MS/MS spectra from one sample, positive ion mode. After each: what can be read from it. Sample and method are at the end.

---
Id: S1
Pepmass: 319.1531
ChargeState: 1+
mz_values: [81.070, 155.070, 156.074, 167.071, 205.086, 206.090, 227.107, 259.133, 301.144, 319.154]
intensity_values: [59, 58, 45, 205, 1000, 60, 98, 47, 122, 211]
ion: ["C6H9+", "C8H11O3+", null, "C9H11O3+", "C12H13O3+", null, "C15H15O2+ loss of C3H8O3", "C16H19O3+ loss of C2H4O2", "C18H21O4+ loss of H2O", "precursor"]
Assignment: Ion formula C18H23O5+; adduct and structure open. (p = 1.00). Retention time: 264 s.

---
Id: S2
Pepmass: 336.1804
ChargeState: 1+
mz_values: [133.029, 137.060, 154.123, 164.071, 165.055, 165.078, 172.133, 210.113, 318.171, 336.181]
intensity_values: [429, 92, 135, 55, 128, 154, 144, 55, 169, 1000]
ion: ["C8H5O2+", "C8H9O2+", "C9H16NO+", "C9H10NO2+", "C9H9O3+", "C9H11NO2+•", "C9H18NO2+", "C11H16NO3+", "C18H24NO4+ loss of H2O", "precursor"]
Assignment: Likely formula C18H25NO5 ([M+H]+, ion C18H26NO5+). (p = 0.79). Retention time: 265 s.

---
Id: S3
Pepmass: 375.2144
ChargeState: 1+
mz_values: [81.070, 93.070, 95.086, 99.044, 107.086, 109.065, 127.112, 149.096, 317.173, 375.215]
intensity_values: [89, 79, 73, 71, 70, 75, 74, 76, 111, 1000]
ion: ["C6H9+", "C7H9+", "C7H11+", "C5H7O2+", "C8H11+", "C7H9O+", "C8H15O+", "C10H13O+", "C17H26NaO4+ loss of C3H6O", "precursor"]
Assignment: Likely formula C20H32O5 ([M+Na]+, ion C20H32NaO5+). (p = 0.98). Retention time: 266 s.

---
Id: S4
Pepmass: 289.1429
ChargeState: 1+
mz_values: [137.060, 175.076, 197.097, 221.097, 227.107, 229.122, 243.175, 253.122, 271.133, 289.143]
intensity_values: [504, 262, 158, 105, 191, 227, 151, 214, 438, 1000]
ion: ["C8H9O2+", "C11H11O2+", "C14H13O+ loss of C3H8O3", "C16H13O+ loss of CH8O3", "C15H15O2+ loss of C2H6O2", "C15H17O2+ loss of C2H4O2", null, "C17H17O2+ loss of 2 H2O", "C17H19O3+ loss of H2O", "precursor"]
Assignment: Ion formula probably C17H21O4+. (p = 0.81). Retention time: 268 s.

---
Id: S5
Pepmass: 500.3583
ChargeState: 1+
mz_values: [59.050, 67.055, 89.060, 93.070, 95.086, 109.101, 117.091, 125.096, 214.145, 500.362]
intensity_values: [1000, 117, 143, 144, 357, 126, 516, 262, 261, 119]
ion: ["C3H7O+", "C5H7+", null, "C7H9+", "C7H11+", "C8H13+", "C6H13O2+", "C8H13O+", "C11H20NO3+", "precursor"]
Assignment: Ion formula C27H50NO7+; adduct and structure open. (p = 0.91). Retention time: 270 s.

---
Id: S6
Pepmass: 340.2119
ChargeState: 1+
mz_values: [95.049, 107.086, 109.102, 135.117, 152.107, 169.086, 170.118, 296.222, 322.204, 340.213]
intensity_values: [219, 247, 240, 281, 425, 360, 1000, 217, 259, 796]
ion: ["C6H7O+", "C8H11+", "C8H13+", "C10H15+", "C9H14NO+", "C9H13O3+", "C9H16NO2+", "C17H30NO3+ loss of CO2", null, "precursor"]
Assignment: Ion formula probably C18H30NO5+. (p = 0.82). Retention time: 273 s.

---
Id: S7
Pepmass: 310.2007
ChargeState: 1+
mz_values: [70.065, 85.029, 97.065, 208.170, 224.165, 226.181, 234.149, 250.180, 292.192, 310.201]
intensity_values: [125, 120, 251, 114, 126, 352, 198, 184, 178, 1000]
ion: [null, "C4H5O2+", "C6H9O+", "C13H22NO+", "C13H22NO2+ loss of C4H6O2", "C13H24NO2+ loss of C4H4O2", "C14H20NO2+ loss of C3H8O2", "C15H24NO2+ loss of C2H4O2", "C17H26NO3+ loss of H2O", "precursor"]
Assignment: Ion formula probably C17H28NO4+. This ion alone may not settle the call. (p = 0.69). Retention time: 276 s.

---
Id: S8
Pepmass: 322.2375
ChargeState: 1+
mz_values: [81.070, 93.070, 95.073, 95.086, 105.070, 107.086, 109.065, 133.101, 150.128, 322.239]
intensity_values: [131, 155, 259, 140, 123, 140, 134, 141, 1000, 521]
ion: ["C6H9+", "C7H9+", null, "C7H11+", "C8H9+", "C8H11+", "C7H9O+", "C10H13+", "C10H16N+", "precursor"]
Assignment: Ion formula probably C19H32NO3+. (p = 0.88). Retention time: 280 s.

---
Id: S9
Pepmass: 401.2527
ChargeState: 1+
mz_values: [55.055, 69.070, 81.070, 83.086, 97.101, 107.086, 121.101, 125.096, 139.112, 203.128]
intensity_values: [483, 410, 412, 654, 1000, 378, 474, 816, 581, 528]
ion: ["C4H7+", "C5H9+", "C6H9+", "C6H11+", "C7H13+", "C8H11+", "C9H13+", "C8H13O+", "C9H15O+", "C10H19O4+"]
Assignment: Likely formula C21H36O7 ([M+H]+, ion C21H37O7+). (p = 0.77). Retention time: 282 s.
Possible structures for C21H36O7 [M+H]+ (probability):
- Bonactin, CCC(O)CC1CCC(C(C)C(=O)OC(C)CC2CCC(C(C)C(=O)O)O2)O1 0.10
- none of these 0.90

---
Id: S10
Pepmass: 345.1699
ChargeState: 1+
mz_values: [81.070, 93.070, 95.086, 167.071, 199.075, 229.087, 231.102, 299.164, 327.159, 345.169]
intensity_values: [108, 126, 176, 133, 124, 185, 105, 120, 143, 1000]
ion: ["C6H9+", "C7H9+", "C7H11+", "C9H11O3+", "C13H11O2+", "C14H13O3+", "C14H15O3+", "C19H23O3+ loss of CH2O2", "C20H23O4+ loss of H2O", "precursor"]
Assignment: Ion formula C20H25O5+; adduct and structure open. (p = 1.00). Retention time: 286 s.

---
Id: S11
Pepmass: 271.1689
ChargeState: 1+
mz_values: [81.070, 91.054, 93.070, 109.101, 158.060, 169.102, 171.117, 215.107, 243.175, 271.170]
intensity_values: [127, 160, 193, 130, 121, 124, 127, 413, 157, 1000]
ion: ["C6H9+", "C7H7+", "C7H9+", "C8H13+", null, "C13H13+", "C13H15+", "C14H15O2+ loss of C4H8", "C17H23O+ loss of CO", "precursor"]
Assignment: Ion formula C18H23O2+; adduct and structure open. (p = 0.99). Retention time: 287 s.

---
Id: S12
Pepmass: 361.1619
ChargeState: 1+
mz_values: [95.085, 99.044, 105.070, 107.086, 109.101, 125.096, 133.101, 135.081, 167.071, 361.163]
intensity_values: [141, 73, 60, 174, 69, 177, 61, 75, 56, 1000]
ion: ["C7H11+", "C5H7O2+", "C8H9+", "C8H11+", "C8H13+", "C8H13O+", "C10H13+", "C9H11O+", "C9H11O3+", "precursor"]
Assignment: Likely formula C18H26O6 ([M+Na]+, ion C18H26NaO6+). (p = 0.92). Retention time: 289 s.

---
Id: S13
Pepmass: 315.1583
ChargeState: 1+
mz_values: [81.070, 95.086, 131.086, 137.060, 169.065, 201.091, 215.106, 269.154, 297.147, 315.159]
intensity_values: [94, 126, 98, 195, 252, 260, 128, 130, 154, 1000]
ion: ["C6H9+", "C7H11+", "C10H11+", "C8H9O2+", "C12H9O+", "C13H13O2+", "C14H15O2+", "C18H21O2+ loss of CH2O2", null, "precursor"]
Assignment: Ion formula C19H23O4+; adduct and structure open. (p = 0.97). Retention time: 291 s.

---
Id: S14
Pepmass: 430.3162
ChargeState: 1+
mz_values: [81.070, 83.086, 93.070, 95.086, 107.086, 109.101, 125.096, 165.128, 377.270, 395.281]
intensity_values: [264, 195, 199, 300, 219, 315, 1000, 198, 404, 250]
ion: ["C6H9+", "C6H11+", "C7H9+", "C7H11+", "C8H11+", "C8H13+", "C8H13O+", "C11H17O+", "C23H37O4+ loss of 2 H2O + NH3", "C23H39O5+ loss of H2O + NH3"]
Assignment: Likely formula C23H40O6 ([M+NH4]+, ion C23H44NO6+). (p = 0.94). Retention time: 296 s.

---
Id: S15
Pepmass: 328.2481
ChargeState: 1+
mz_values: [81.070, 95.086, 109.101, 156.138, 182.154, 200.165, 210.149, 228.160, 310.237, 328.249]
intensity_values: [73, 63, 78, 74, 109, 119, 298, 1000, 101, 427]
ion: ["C6H9+", "C7H11+", "C8H13+", "C9H18NO+", "C11H20NO+", "C11H22NO2+", "C12H20NO2+", "C12H22NO3+", "C18H32NO3+ loss of H2O", "precursor"]
Assignment: Ion formula C18H34NO4+; adduct and structure open. (p = 0.99). Retention time: 301 s.

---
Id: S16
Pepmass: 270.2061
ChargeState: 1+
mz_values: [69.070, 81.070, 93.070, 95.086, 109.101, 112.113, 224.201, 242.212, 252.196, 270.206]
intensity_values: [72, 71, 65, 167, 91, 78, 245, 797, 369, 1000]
ion: ["C5H9+", "C6H9+", "C7H9+", "C7H11+", "C8H13+", "C7H14N+", "C14H26NO+ loss of CH2O2", "C14H28NO2+ loss of CO", "C15H26NO2+ loss of H2O", "precursor"]
Assignment: Ion formula C15H28NO3+; adduct and structure open. (p = 0.99). Retention time: 302 s.

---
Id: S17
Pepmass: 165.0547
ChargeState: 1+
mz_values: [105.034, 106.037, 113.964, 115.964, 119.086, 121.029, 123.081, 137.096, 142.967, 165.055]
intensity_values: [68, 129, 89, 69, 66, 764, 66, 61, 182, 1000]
ion: ["C7H5O+ loss of C2H4O2", null, null, null, null, "C7H5O2+ loss of C2H4O", null, null, null, "precursor"]
Assignment: Ion formula C9H9O3+; adduct and structure open. (p = 0.97). Retention time: 302 s.

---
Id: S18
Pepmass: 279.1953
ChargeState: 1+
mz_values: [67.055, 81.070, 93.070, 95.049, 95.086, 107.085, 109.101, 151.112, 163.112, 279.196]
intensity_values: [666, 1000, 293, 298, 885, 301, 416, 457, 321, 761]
ion: ["C5H7+", "C6H9+", "C7H9+", "C6H7O+", "C7H11+", "C8H11+", "C8H13+", "C10H15O+", "C11H15O+", "precursor"]
Assignment: Level 3: related to FA 18:3;O, with -CH4 (-16.0313 Da). That gives C17H26O3 ([M+H]+). The link is tentative. Retention time: 303 s.

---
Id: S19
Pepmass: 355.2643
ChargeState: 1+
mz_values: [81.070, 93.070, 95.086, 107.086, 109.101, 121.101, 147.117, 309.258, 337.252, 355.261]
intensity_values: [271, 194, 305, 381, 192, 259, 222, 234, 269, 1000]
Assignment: Unassigned. Retention time: 304 s.

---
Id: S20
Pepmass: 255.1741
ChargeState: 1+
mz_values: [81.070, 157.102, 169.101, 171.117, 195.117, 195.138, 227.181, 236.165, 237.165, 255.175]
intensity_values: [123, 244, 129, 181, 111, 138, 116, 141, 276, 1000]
ion: ["C6H9+", "C12H13+ loss of C6H10O", "C13H13+ loss of C5H10O", "C13H15+ loss of C5H8O", "C15H15+ loss of C3H8O", null, null, null, "C18H21+ loss of H2O", "precursor"]
Assignment: Ion formula C18H23O+; adduct and structure open. (p = 1.00). Retention time: 307 s.

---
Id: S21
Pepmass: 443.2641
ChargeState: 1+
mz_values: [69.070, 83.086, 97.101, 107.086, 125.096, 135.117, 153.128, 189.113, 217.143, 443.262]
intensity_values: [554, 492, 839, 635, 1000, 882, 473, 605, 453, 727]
ion: ["C5H9+", "C6H11+", "C7H13+", "C8H11+", "C8H13O+", "C10H15+", null, "C9H17O4+", null, "precursor"]
Assignment: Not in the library, but it fragments like Sterebin A (CC(=O)C=CC1C(C)(O)C(O)C(O)C2C(C)(C)CCCC21C) offset by +132.0423 = +C5H8O4. Likely C23H38O8, observed as [M+H]+. The scaffold is a hypothesis. Retention time: 309 s.

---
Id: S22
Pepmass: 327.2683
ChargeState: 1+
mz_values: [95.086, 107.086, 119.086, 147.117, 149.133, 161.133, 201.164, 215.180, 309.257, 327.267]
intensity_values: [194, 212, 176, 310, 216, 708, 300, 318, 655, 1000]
ion: ["C7H11+", "C8H11+", "C9H11+", "C11H15+", "C11H17+", "C12H17+", "C15H21+", "C16H23+", "C23H33+ loss of H2O", "precursor"]
Assignment: Ion formula C23H35O+; adduct and structure open. Likely class: Steroids and steroid derivatives. (p = 1.00). Retention time: 311 s.
Possible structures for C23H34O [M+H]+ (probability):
- C=C1C=CCC23CCC4C(CCC5CC(O)CCC54C)C2CCC13 0.07
- C#CC(C)C1CCC2C3CC=C4CC(O)CCC4(C)C3CCC12C 0.06
- CC1CC(O)CC2CCC3=C4CCC5CCCCC5C4=CCC3C12 0.03
- none of these 0.84

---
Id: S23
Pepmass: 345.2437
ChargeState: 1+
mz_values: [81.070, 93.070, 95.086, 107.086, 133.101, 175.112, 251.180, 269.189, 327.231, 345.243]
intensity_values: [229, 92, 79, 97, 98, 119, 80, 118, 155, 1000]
ion: ["C6H9+", "C7H9+", "C7H11+", "C8H11+", "C10H13+", "C12H15O+", "C19H23+ loss of C3H10O3", "C19H25O+ loss of C3H8O2", "C22H31O2+ loss of H2O", "precursor"]
Assignment: Ion formula C22H33O3+; adduct and structure open. (p = 1.00). Retention time: 314 s.
Possible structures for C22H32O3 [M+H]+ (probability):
- CC(C=O)C1CCC2C3C(=O)C=C4CC(O)CCC4(C)C3CCC12C (in silico) 0.08
- CC(C=O)C1CCC2C3=CC=C4CC(O)(O)CCC4(C)C3CCC21C 0.03
- CC(C=O)C1CCC2C3=CC=C4CCCC(O)(O)C4(C)C3CCC21C 0.03
- none of these 0.86

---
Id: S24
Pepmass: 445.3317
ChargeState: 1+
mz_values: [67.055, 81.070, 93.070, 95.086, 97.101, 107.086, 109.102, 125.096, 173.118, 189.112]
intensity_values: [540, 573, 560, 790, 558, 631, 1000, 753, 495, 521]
ion: ["C5H7+", "C6H9+", "C7H9+", "C7H11+", "C7H13+", "C8H11+", "C8H13+", "C8H13O+", "C9H17O3+", "C9H17O4+"]
Assignment: Ion formula C28H45O4+; adduct and structure open. (p = 0.99). Retention time: 318 s.

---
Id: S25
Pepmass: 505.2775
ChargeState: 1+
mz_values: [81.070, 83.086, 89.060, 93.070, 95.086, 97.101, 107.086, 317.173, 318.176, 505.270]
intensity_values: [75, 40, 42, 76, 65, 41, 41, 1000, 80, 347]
ion: ["C6H9+", null, "C4H9O2+", "C7H9+", "C7H11+", "C7H13+", "C8H11+", "C17H26NaO4+", null, null]
Assignment: Likely formula C26H42O8 ([M+Na]+, ion C26H42NaO8+). (p = 0.93). Retention time: 329 s.

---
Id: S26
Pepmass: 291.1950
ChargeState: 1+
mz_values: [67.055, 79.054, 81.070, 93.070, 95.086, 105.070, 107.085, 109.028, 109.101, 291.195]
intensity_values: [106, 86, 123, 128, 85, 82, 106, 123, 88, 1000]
ion: ["C5H7+", "C6H7+", "C6H9+", "C7H9+", "C7H11+", "C8H9+", "C8H11+", "C6H5O2+", "C8H13+", "precursor"]
Assignment: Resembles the [M+H]+ spectrum of FA 18:4 (m/z 277.2162); the precursor differs by +O -H2. Likely C18H26O3, observed as [M+H]+. Treat the relationship as a lead only. Retention time: 331 s.

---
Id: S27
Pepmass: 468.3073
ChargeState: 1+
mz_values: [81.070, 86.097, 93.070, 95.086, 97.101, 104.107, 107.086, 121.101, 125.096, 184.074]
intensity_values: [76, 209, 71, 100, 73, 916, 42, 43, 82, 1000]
ion: ["C6H9+", "C5H12N+", "C7H9+", "C7H11+", "C7H13+", "C5H14NO+", "C8H11+", "C9H13+", "C8H13O+", "C5H15NO4P+"]
Assignment: Level 3: LPC 14:0 | C22H46NO7P | [M+H]+. Retention time: 339 s.

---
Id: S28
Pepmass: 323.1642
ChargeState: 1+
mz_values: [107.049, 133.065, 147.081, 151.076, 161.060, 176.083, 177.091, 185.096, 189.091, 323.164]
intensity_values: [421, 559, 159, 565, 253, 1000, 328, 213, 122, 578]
ion: ["C7H7O+", "C9H9O+", "C10H11O+", "C9H11O2+", "C10H9O2+", "C11H12O2+•", "C11H13O2+", "C13H13O+", "C12H13O2+", "precursor"]
Assignment: Precursor ion composition C21H23O3+; no structure assigned. Retention time: 339 s.

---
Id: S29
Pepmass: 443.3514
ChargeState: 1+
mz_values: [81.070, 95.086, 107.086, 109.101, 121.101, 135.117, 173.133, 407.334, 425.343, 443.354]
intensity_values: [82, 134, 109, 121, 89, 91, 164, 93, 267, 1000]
ion: ["C6H9+", "C7H11+", "C8H11+", "C8H13+", "C9H13+", "C10H15+", "C13H17+", null, "C29H45O2+ loss of H2O", "precursor"]
Assignment: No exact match. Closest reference: ChenoDeoxyCholic acid, CC(CCC(=O)O)C1CCC2C3C(O)CC4CC(O)CCC4(C)C3CCC12C ([M+H-H2O]+ 375.2894), shifted by +68.0626 (+C5H8). Ion formula C29H47O3+. The link is tentative. Retention time: 341 s.

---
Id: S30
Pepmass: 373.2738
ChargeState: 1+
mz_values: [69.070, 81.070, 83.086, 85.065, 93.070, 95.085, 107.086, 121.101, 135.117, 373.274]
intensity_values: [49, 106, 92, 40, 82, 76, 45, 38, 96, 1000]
ion: ["C5H9+", "C6H9+", "C6H11+", "C5H9O+", "C7H9+", "C7H11+", "C8H11+", "C9H13+", "C10H15+", "precursor"]
Assignment: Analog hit: FA 18:1;O2 | [M+H-H2O]+ | delta +76.0313 | +C6H4. That gives C24H37O3+. Treat the relationship as a lead only. Retention time: 343 s.

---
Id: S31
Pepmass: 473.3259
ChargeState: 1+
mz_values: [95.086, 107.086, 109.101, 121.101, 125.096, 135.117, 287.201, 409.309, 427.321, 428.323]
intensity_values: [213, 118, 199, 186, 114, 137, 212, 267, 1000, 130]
ion: ["C7H11+", "C8H11+", "C8H13+", "C9H13+", "C8H13O+", "C10H15+", "C19H27O2+", "C28H41O2+ loss of CH2O2 + H2O", "C28H43O3+ loss of CH2O2", null]
Assignment: Ion formula C29H45O5+; adduct and structure open. (p = 0.99). Retention time: 346 s.

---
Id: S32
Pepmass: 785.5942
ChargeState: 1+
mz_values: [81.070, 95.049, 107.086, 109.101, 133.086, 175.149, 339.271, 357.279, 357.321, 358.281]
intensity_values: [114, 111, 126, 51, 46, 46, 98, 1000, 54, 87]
ion: ["C6H9+", "C6H7O+", "C8H11+", "C8H13+", null, "C13H19+", null, "C24H37O2+", null, null]
Assignment: Ion formula C48H81O8+; adduct and structure open. (p = 1.00). Retention time: 346 s.
Possible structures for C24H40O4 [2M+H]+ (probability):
- Deoxycholic acid, CC(CCC(=O)O)C1CCC2C3CCC4CC(O)CCC4(C)C3CC(O)C12C 0.30
- ChenoDeoxyCholic acid, CC(CCC(=O)O)C1CCC2C3C(O)CC4CC(O)CCC4(C)C3CCC12C 0.04
- none of these 0.66

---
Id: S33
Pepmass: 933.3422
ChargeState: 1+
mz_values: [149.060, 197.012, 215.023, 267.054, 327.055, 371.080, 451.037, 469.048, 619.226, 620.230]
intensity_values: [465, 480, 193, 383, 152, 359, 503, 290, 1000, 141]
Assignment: Not annotated. Retention time: 349 s.

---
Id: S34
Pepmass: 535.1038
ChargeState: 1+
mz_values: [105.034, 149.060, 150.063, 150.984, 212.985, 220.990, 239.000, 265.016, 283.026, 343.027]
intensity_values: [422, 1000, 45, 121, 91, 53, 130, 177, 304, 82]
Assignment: No annotation. Retention time: 349 s.

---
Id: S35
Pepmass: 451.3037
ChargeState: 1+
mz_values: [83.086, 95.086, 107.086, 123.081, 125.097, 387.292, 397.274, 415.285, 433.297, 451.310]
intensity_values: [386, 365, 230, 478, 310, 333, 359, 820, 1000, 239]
ion: ["C6H11+", "C7H11+", "C8H11+", "C8H11O+", "C8H13O+", null, "C26H37O3+ loss of 3 H2O", "C26H39O4+ loss of 2 H2O", "C26H41O5+ loss of H2O", "precursor"]
Assignment: Ion formula probably C26H43O6+. This ion alone may not settle the call. (p = 0.62). Retention time: 353 s.

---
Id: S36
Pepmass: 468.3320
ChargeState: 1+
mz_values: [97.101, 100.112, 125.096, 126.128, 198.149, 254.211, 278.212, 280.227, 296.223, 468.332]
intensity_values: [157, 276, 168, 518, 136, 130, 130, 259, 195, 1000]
ion: ["C7H13+", "C6H14N+", "C8H13O+", "C8H16N+", "C11H20NO2+", "C15H28NO2+", "C17H28NO2+", "C17H30NO2+", "C17H30NO3+", "precursor"]
Assignment: Ion formula probably C26H46NO6+. (p = 0.81). Retention time: 354 s.

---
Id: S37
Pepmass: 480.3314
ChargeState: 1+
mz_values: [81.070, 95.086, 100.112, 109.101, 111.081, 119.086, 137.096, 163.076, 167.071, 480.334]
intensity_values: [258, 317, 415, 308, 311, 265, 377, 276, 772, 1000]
ion: ["C6H9+", "C7H11+", "C6H14N+", "C8H13+", "C7H11O+", "C9H11+", "C9H13O+", "C10H11O2+", "C9H11O3+", "precursor"]
Assignment: Ion formula C27H46NO6+; adduct and structure open. (p = 0.92). Retention time: 354 s.

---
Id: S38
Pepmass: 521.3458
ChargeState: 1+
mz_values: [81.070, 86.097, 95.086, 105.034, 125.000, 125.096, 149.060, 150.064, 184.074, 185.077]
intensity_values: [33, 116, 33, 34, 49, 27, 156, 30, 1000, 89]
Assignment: Unknown. Retention time: 356 s.

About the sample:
Organism: Homo sapiens
Acquired on: Q Exactive
Swab type: S3
Extract: 50% ethanol
Method: C18 RP-UHPLC Q Exactive positive
Material: feces
Data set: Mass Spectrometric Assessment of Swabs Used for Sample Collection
